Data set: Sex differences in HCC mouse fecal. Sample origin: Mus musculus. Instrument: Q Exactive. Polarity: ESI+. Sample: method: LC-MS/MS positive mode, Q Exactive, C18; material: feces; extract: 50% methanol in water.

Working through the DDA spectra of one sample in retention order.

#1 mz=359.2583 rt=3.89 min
81.070 (int. 0.031)
93.070 (int. 0.031)
95.086 (int. 0.030)
105.070 (int. 0.028)
107.086 (int. 0.053) C8H11+
109.101 (int. 0.026)
119.086 (int. 0.044) C9H11+
121.101 (int. 0.027)
133.101 (int. 0.052) C10H13+
135.117 (int. 0.030)
145.101 (int. 0.044) C11H13+
147.117 (int. 0.040)
159.117 (int. 0.085) C12H15+
161.133 (int. 0.042) C12H17+
169.101 (int. 0.035)
171.117 (int. 0.118) C13H15+
173.133 (int. 0.036)
185.133 (int. 0.065) C14H17+
187.148 (int. 0.025)
197.133 (int. 0.027)
199.148 (int. 0.091) C15H19+
213.128 (int. 0.111) C15H17O+
213.164 (int. 0.102) C16H21+
227.179 (int. 0.030)
231.138 (int. 0.076) C15H19O2+
233.153 (int. 0.030)
245.153 (int. 0.030)
247.170 (int. 0.033)
254.203 (int. 0.027)
259.169 (int. 0.043) C17H23O2+
279.211 (int. 0.059) C21H27+
281.226 (int. 0.126) C21H29+
305.227 (int. 0.079) C23H29+
323.237 (int. 0.167) C23H31O+
341.248 (int. 1.000) C23H33O2+
359.258 (int. 0.125) C23H35O3+ precursor
The ion is C23H35O3+. (p = 1.00)

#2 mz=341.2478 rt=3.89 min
81.070 (int. 0.046) C6H9+
93.070 (int. 0.046) C7H9+
95.086 (int. 0.040) C7H11+
105.070 (int. 0.061) C8H9+
107.086 (int. 0.087) C8H11+
109.101 (int. 0.025) C8H13+
119.086 (int. 0.056) C9H11+
121.101 (int. 0.034) C9H13+
131.085 (int. 0.037) C10H11+
133.101 (int. 0.061) C10H13+
135.117 (int. 0.033) C10H15+
145.101 (int. 0.052) C11H13+
147.117 (int. 0.069) C11H15+
157.101 (int. 0.034) C12H13+
159.117 (int. 0.104) C12H15+
161.133 (int. 0.058) C12H17+
171.117 (int. 0.134) C13H15+
173.133 (int. 0.048) C13H17+
185.133 (int. 0.068) C14H17+
187.148 (int. 0.037) C14H19+
197.133 (int. 0.035) C15H17+
199.148 (int. 0.086) C15H19+
211.149 (int. 0.027) C16H19+
213.128 (int. 0.059) C15H17O+
213.164 (int. 0.121) C16H21+
227.179 (int. 0.026) C17H23+
231.138 (int. 0.067) C15H19O2+
233.155 (int. 0.031) C15H21O2+
245.154 (int. 0.032) C16H21O2+
247.170 (int. 0.046) C16H23O2+
259.170 (int. 0.038) C17H23O2+
279.211 (int. 0.063) C21H27+
281.227 (int. 0.139) C21H29+
305.226 (int. 0.057) C23H29+
323.237 (int. 0.111) C23H31O+
341.248 (int. 1.000) C23H33O2+ precursor
The ion is C23H33O2+. Class: Steroids and steroid derivatives. (p = 1.00)

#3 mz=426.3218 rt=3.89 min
81.070 (int. 0.025) C6H9+
95.086 (int. 0.026) C7H11+
99.044 (int. 0.026)
101.060 (int. 0.023) C5H9O2+ (*C(C)CCC(=O)O)
105.070 (int. 0.035) C8H9+
107.086 (int. 0.038) C8H11+
119.086 (int. 0.034) C9H11+
121.101 (int. 0.035) C9H13+
131.086 (int. 0.022) C10H11+
133.101 (int. 0.042) C10H13+
135.117 (int. 0.036)
145.101 (int. 0.054) C11H13+
147.117 (int. 0.057) C11H15+
157.102 (int. 0.027) C12H13+
159.117 (int. 0.068) C12H15+
161.133 (int. 0.090) C12H17+
169.101 (int. 0.023) C13H13+
171.118 (int. 0.023) C13H15+
173.132 (int. 0.025) C13H17+
175.149 (int. 0.043)
185.133 (int. 0.038) C14H17+
199.148 (int. 0.059) C15H19+
209.131 (int. 0.042)
211.148 (int. 0.042) C16H19+
213.164 (int. 0.067) C16H21+
227.143 (int. 0.026) C16H19O+
229.157 (int. 0.028)
235.170 (int. 0.022)
245.153 (int. 0.035)
247.170 (int. 0.098)
259.170 (int. 0.043)
261.187 (int. 0.026)
319.243 (int. 0.074)
337.253 (int. 0.194) C24H33O+
355.264 (int. 1.000) C24H35O2+
373.274 (int. 0.781) C24H37O3+
Putatively cholic acid (C24H40O5, [M+NH4]+): CC12CCC(O)CC1CC(O)C1C2CC(O)C2(C)C(C(C)CCC(=O)O)CCC12. Belongs to Lipids and lipid-like molecules > Steroids and steroid derivatives.

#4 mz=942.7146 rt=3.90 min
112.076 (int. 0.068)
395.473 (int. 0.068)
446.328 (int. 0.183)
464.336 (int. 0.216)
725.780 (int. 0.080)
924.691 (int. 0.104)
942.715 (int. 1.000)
No confident match or formula.

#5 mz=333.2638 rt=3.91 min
79.055 (int. 0.041) C6H7+
81.070 (int. 0.434) C6H9+
83.086 (int. 0.060) C6H11+
85.101 (int. 0.156) C6H13+
91.054 (int. 0.047) C7H7+
93.070 (int. 0.077) C7H9+
95.086 (int. 0.425) C7H11+
97.065 (int. 0.035) C6H9O+
97.101 (int. 0.048) C7H13+
99.080 (int. 0.038) C6H11O+
107.085 (int. 0.068) C8H11+
109.101 (int. 0.218) C8H13+
113.096 (int. 0.182) C7H13O+
119.086 (int. 0.039) C9H11+
121.101 (int. 0.113) C9H13+
123.117 (int. 0.156) C9H15+
131.086 (int. 0.050)
133.101 (int. 0.120) C10H13+
135.117 (int. 0.086) C10H15+
137.133 (int. 0.138) C10H17+
147.117 (int. 0.085) C11H15+
149.096 (int. 0.044)
149.133 (int. 0.168) C11H17+
151.112 (int. 0.051) C10H15O+
151.149 (int. 0.050) C11H19+
159.117 (int. 0.065)
161.133 (int. 0.041) C12H17+
163.149 (int. 0.050) C12H19+
167.143 (int. 0.061) C11H19O+
173.132 (int. 0.066) C13H17+
195.138 (int. 0.066)
209.154 (int. 0.048)
243.212 (int. 0.109) C18H27+
261.222 (int. 0.191) C18H29O+
279.232 (int. 1.000) C18H31O2+
297.243 (int. 0.098) C18H33O3+
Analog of FA 18:1;O2; mass difference +18.0106, +H2O. That gives C18H37O5+. Probably water added: a hydrated form, or a less dehydrated ion of the same compound; the site is not known. The link is tentative.

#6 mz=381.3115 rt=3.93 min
81.070 (int. 0.022)
83.086 (int. 0.022)
119.086 (int. 0.021)
135.080 (int. 0.028)
149.096 (int. 0.042) C10H13O+
151.075 (int. 0.083) C9H11O2+
163.075 (int. 0.113) C10H11O2+
163.113 (int. 0.023)
175.111 (int. 0.040)
187.111 (int. 0.031)
229.196 (int. 0.046)
247.205 (int. 0.042) C17H27O+
257.190 (int. 0.035)
275.201 (int. 0.148)
292.228 (int. 0.265) C18H30NO2+
314.294 (int. 0.020)
345.291 (int. 0.044) C22H37N2O+
346.274 (int. 0.441) C22H36NO2+
352.112 (int. 0.022)
363.301 (int. 1.000) C22H39N2O2+
381.312 (int. 0.285) C22H41N2O3+ precursor
The ion is C22H41N2O3+. (p = 0.98)

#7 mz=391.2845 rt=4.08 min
81.070 (int. 0.066) C6H9+
93.070 (int. 0.028)
95.086 (int. 0.058) C7H11+
105.070 (int. 0.113) C8H9+
107.086 (int. 0.054) C8H11+
109.101 (int. 0.035)
119.086 (int. 0.045) C9H11+
121.101 (int. 0.036)
131.086 (int. 0.057) C10H11+
133.101 (int. 0.099) C10H13+
135.117 (int. 0.057) C10H15+
145.101 (int. 0.089) C11H13+
147.117 (int. 0.084) C11H15+
149.024 (int. 0.666) C8H5O3+
149.133 (int. 0.039)
157.101 (int. 0.028)
159.117 (int. 0.287) C12H15+
161.133 (int. 0.088) C12H17+
167.034 (int. 0.056) C8H7O4+
173.133 (int. 0.074) C13H17+
175.148 (int. 0.027)
177.128 (int. 0.027)
185.133 (int. 0.054) C14H17+
187.149 (int. 0.034)
193.122 (int. 0.026)
195.138 (int. 0.027)
199.148 (int. 0.085) C15H19+
213.164 (int. 0.065) C16H21+
223.149 (int. 0.031)
227.179 (int. 0.035)
247.170 (int. 0.030)
319.242 (int. 0.091) C24H31+
337.253 (int. 0.223) C24H33O+
355.264 (int. 1.000) C24H35O2+
373.274 (int. 0.445) C24H37O3+
391.285 (int. 0.110) C24H39O4+ precursor
The ion is C24H39O4+. (p = 1.00)

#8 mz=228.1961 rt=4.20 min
79.055 (int. 0.063) C6H7+
81.070 (int. 0.426) C6H9+
83.086 (int. 0.369) C6H11+
85.065 (int. 0.049) C5H9O+
91.054 (int. 0.061) C7H7+
93.070 (int. 0.119) C7H9+
95.086 (int. 1.000) C7H11+
97.065 (int. 0.078) C6H9O+
97.101 (int. 0.278) C7H13+
99.081 (int. 0.036)
105.070 (int. 0.075) C8H9+
107.086 (int. 0.076) C8H11+
109.101 (int. 0.718) C8H13+
111.081 (int. 0.115) C7H11O+
111.117 (int. 0.043) C8H15+
115.076 (int. 0.029)
119.086 (int. 0.192) C9H11+
121.101 (int. 0.071) C9H13+
123.080 (int. 0.047) C8H11O+
123.117 (int. 0.083) C9H15+
125.096 (int. 0.026)
129.091 (int. 0.036)
133.101 (int. 0.242) C10H13+
135.117 (int. 0.084) C10H15+
137.096 (int. 0.094)
147.117 (int. 0.138) C11H15+
149.133 (int. 0.082) C11H17+
151.112 (int. 0.030)
151.148 (int. 0.102) C11H19+
165.164 (int. 0.025)
175.148 (int. 0.839) C13H19+
184.099 (int. 0.037)
185.103 (int. 0.147)
193.159 (int. 0.348) C13H21O+
211.169 (int. 0.098) C13H23O2+
228.196 (int. 0.184) C13H26NO2+ precursor
The ion is C13H26NO2+. Class: Fatty Acyls. (p = 1.00)

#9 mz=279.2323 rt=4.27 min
79.055 (int. 0.110) C6H7+
80.948 (int. 0.413)
81.070 (int. 0.998) C6H9+
83.086 (int. 0.149) C6H11+
90.977 (int. 0.049)
91.055 (int. 0.064) C7H7+
93.070 (int. 0.128) C7H9+
95.086 (int. 1.000) C7H11+
97.065 (int. 0.063) C6H9O+
97.101 (int. 0.113) C7H13+
105.070 (int. 0.071) C8H9+
107.086 (int. 0.108) C8H11+
109.101 (int. 0.553) C8H13+
119.086 (int. 0.113) C9H11+
121.101 (int. 0.249) C9H13+
123.117 (int. 0.236) C9H15+
131.085 (int. 0.094) C10H11+
133.102 (int. 0.129) C10H13+
135.080 (int. 0.047) C9H11O+
135.117 (int. 0.116) C10H15+
137.132 (int. 0.108) C10H17+
145.101 (int. 0.074) C11H13+
147.117 (int. 0.151) C11H15+
149.024 (int. 0.151)
149.132 (int. 0.060) C11H17+
161.133 (int. 0.135) C12H17+
163.149 (int. 0.053) C12H19+
165.128 (int. 0.083) C11H17O+
179.143 (int. 0.063) C12H19O+
201.047 (int. 0.053)
219.057 (int. 0.145)
232.239 (int. 0.040)
243.211 (int. 0.113) C18H27+
251.034 (int. 0.044)
261.222 (int. 0.194) C18H29O+
279.232 (int. 0.312) C18H31O2+ precursor
The ion is C18H31O2+. Class: Fatty Acyls. (p = 1.00)

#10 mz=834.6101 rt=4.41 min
213.164 (int. 0.029)
245.154 (int. 0.029)
319.242 (int. 0.043) C24H31+
337.253 (int. 0.063) C24H33O+
355.264 (int. 1.000) C24H35O2+
373.274 (int. 0.577) C24H37O3+
391.284 (int. 0.024)
426.322 (int. 0.135) C24H44NO5+
The ion is C48H84NO10+. (p = 0.95)

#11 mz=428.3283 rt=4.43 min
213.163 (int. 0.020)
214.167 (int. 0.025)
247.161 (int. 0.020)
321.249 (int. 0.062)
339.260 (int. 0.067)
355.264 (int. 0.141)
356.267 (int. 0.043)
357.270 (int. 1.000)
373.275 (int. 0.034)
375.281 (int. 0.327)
No confident match or formula.

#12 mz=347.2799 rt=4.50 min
79.055 (int. 0.084) C6H7+
80.948 (int. 0.096)
81.070 (int. 0.511) C6H9+
83.086 (int. 0.084) C6H11+
85.065 (int. 0.043) C5H9O+
90.977 (int. 0.040)
91.054 (int. 0.039)
93.070 (int. 0.117) C7H9+
95.086 (int. 0.553) C7H11+
97.065 (int. 0.053) C6H9O+
97.101 (int. 0.069) C7H13+
105.070 (int. 0.047) C8H9+
107.086 (int. 0.121) C8H11+
109.101 (int. 0.382) C8H13+
119.086 (int. 0.044) C9H11+
121.101 (int. 0.156) C9H13+
123.117 (int. 0.194) C9H15+
131.086 (int. 0.042) C10H11+
133.101 (int. 0.090) C10H13+
135.117 (int. 0.153) C10H15+
137.133 (int. 0.085) C10H17+
145.101 (int. 0.074) C11H13+
147.117 (int. 0.114) C11H15+
149.132 (int. 0.094) C11H17+
159.117 (int. 0.062) C12H15+
161.133 (int. 0.140) C12H17+
173.132 (int. 0.069) C13H17+
179.143 (int. 0.084) C12H19O+
187.148 (int. 0.070) C14H19+
209.154 (int. 0.039)
223.169 (int. 0.038)
243.211 (int. 0.172) C18H27+
261.222 (int. 0.363) C18H29O+
279.232 (int. 1.000) C18H31O2+
297.242 (int. 0.086) C18H33O3+
311.258 (int. 0.037)
Likely formula C19H38O5 ([M+H]+, ion C19H39O5+). (p = 1.00).
Ranked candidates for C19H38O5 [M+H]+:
  methyl 9,10,18-trihydroxyoctadecanoate, COC(=O)CCCCCCCC(O)C(O)CCCCCCCCO, p=0.04
  9,18-dihydroxy-10-methoxyoctadecanoic acid, COC(CCCCCCCCO)C(O)CCCCCCCC(=O)O, p=0.04
  10,18-dihydroxy-9-methoxyoctadecanoic acid, COC(CCCCCCCC(=O)O)C(O)CCCCCCCCO, p=0.04
  none of these, p=0.88
